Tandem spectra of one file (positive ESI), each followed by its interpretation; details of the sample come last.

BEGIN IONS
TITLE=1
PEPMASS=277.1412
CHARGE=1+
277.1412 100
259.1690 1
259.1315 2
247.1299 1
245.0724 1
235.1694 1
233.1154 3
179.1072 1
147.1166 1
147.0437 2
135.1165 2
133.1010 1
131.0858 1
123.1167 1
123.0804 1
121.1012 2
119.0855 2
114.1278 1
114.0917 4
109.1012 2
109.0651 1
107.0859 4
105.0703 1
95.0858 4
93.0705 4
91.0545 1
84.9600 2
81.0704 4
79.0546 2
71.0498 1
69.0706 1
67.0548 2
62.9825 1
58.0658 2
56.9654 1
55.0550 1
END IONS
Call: C14H22NaO4+; most likely C14H22O4 as [M+Na]+. No structure assigned. Estimated probability 0.93. tR 6.0 min. CE 40.
Annotated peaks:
- 55.0550 C4H7+
- 67.0548 C5H7+
- 69.0706 C5H9+
- 71.0498 C4H7O+
- 79.0546 C6H7+
- 81.0704 C6H9+
- 91.0545 C7H7+
- 93.0705 C7H9+
- 95.0858 C7H11+
- 105.0703 C8H9+
- 107.0859 C8H11+
- 109.0651 C7H9O+
- 109.1012 C8H13+
- 119.0855 C9H11+
- 121.1012 C9H13+
- 123.0804 C8H11O+
- 123.1167 C9H15+
- 131.0858 C10H11+
- 133.1010 C10H13+
- 135.1165 C10H15+
- 147.0437 C9H7O2+
- 147.1166 C11H15+
- 179.1072 C11H15O2+ loss of C3H7NaO2
- 233.1154 C12H18NaO3+ loss of C2H4O
- 259.1315 C14H20NaO3+ loss of H2O
- 277.1412 C14H22NaO4+ precursor

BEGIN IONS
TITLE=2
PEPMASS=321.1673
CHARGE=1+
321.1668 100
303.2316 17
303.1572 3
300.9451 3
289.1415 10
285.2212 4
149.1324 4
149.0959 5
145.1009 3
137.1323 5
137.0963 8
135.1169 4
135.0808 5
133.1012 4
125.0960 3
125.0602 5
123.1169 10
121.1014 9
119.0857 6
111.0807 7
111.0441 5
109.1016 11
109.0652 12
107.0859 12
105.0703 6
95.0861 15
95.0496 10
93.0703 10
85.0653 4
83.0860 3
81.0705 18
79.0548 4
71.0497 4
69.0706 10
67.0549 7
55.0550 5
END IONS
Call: C16H26NaO5+; most likely C16H26O5 as [M+Na]+. No structure assigned. Estimated probability 0.96. tR 6.1 min. CE 40.
Annotated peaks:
- 55.0550 C4H7+
- 67.0549 C5H7+
- 69.0706 C5H9+
- 71.0497 C4H7O+
- 79.0548 C6H7+
- 81.0705 C6H9+
- 83.0860 C6H11+
- 85.0653 C5H9O+
- 93.0703 C7H9+
- 95.0496 C6H7O+
- 95.0861 C7H11+
- 105.0703 C8H9+
- 107.0859 C8H11+
- 109.0652 C7H9O+
- 109.1016 C8H13+
- 111.0441 C6H7O2+
- 111.0807 C7H11O+
- 119.0857 C9H11+
- 121.1014 C9H13+
- 123.1169 C9H15+
- 125.0602 C7H9O2+
- 125.0960 C8H13O+
- 133.1012 C10H13+
- 135.0808 C9H11O+
- 135.1169 C10H15+
- 137.0963 C9H13O+
- 137.1323 C10H17+
- 145.1009 C11H13+
- 149.0959 C10H13O+
- 149.1324 C11H17+
- 289.1415 C15H22NaO4+ loss of CH4O
- 303.1572 C16H24NaO4+ loss of H2O
- 321.1668 C16H26NaO5+ precursor

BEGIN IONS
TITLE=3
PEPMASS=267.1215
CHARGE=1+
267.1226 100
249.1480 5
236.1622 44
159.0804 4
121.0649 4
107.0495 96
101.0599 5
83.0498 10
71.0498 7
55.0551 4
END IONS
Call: Ion formula C14H19O5+; adduct and structure open. Estimated probability 0.99. tR 6.1 min. CE 40.
Annotated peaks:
- 55.0551 C4H7+
- 71.0498 C4H7O+
- 83.0498 C5H7O+
- 101.0599 C5H9O2+
- 107.0495 C7H7O+
- 121.0649 C8H9O+
- 159.0804 C11H11O+
- 267.1226 C14H19O5+ precursor

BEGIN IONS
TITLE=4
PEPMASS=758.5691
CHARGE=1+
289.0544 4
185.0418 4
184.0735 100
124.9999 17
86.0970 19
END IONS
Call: [M+H]+ of PC 34:2, C42H80NO8P. Estimated probability 0.98. tR 6.1 min. CE 40.
Annotated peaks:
- 86.0970 C5H12N+
- 124.9999 C2H6O4P+
- 184.0735 C5H15NO4P+

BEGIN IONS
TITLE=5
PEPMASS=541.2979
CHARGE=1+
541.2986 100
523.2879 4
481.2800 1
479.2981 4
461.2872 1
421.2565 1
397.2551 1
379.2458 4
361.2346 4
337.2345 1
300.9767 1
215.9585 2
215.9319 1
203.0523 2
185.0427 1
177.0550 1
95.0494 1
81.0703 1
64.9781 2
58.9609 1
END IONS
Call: C26H46NaO10+; most likely C26H46O10 as [M+Na]+. No structure assigned. Estimated probability 0.96. tR 6.1 min. CE 40.
Annotated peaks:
- 81.0703 C6H9+
- 95.0494 C6H7O+
- 177.0550 C10H9O3+
- 185.0427 C6H10NaO5+
- 203.0523 C6H12NaO6+
- 337.2345 C18H34NaO4+
- 361.2346 C20H34NaO4+
- 379.2458 C20H36NaO5+
- 421.2565 C22H38NaO6+
- 461.2872 C25H42NaO6+ loss of CH4O4
- 479.2981 C25H44NaO7+ loss of CH2O3
- 523.2879 C26H44NaO9+ loss of H2O
- 541.2986 C26H46NaO10+ precursor

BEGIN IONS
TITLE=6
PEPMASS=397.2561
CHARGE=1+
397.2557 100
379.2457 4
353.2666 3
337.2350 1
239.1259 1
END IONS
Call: C20H38NaO6+; most likely C20H38O6 as [M+Na]+. No structure assigned. Estimated probability 0.95. tR 6.1 min. CE 40.
Annotated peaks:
- 239.1259 C11H20NaO4+
- 337.2350 C18H34NaO4+ loss of C2H4O2
- 353.2666 C19H38NaO4+ loss of CO2
- 379.2457 C20H36NaO5+ loss of H2O
- 397.2557 C20H38NaO6+ precursor

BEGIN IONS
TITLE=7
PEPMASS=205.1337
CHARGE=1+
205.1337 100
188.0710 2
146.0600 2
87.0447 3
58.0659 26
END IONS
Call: C12H17N2O+; most likely C12H16N2O as [M+H]+. No structure assigned. Estimated probability 0.86. tR 6.2 min. CE 40.
Chance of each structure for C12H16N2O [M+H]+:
- N-Methylcytisine, CN1CC2CC(C1)c1cccc(=O)n1C2: 0.16
- not listed: 0.84
Annotated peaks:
- 58.0659 C3H8N+
- 146.0600 C9H8NO+ loss of C3H9N
- 205.1337 C12H17N2O+ precursor

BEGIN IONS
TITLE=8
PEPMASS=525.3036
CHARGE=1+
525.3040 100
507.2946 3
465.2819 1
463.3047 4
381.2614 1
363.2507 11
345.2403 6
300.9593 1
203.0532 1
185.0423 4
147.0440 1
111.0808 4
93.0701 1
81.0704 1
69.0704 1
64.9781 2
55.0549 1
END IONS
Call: C26H46NaO9+; most likely C26H46O9 as [M+Na]+. No structure assigned. Estimated probability 0.98. tR 6.2 min. CE 40.
Annotated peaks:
- 55.0549 C4H7+
- 69.0704 C5H9+
- 81.0704 C6H9+
- 93.0701 C7H9+
- 111.0808 C7H11O+
- 147.0440 C9H7O2+
- 185.0423 C6H10NaO5+
- 203.0532 C6H12NaO6+
- 345.2403 C20H34NaO3+
- 363.2507 C20H36NaO4+
- 381.2614 C20H38NaO5+
- 463.3047 C25H44NaO6+ loss of CH2O3
- 465.2819 C24H42NaO7+ loss of C2H4O2
- 507.2946 C26H44NaO8+ loss of H2O
- 525.3040 C26H46NaO9+ precursor

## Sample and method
Organism: Triticum aestivum
Instrument: Thermo Q Exactive HF-X Orbitrap
Run details: strain: Zhengmai 7698; method: positive polarity, C18; extract: 80% methanol; material: grain; sample source: wheat grains; cultivar: ZM7698
Title: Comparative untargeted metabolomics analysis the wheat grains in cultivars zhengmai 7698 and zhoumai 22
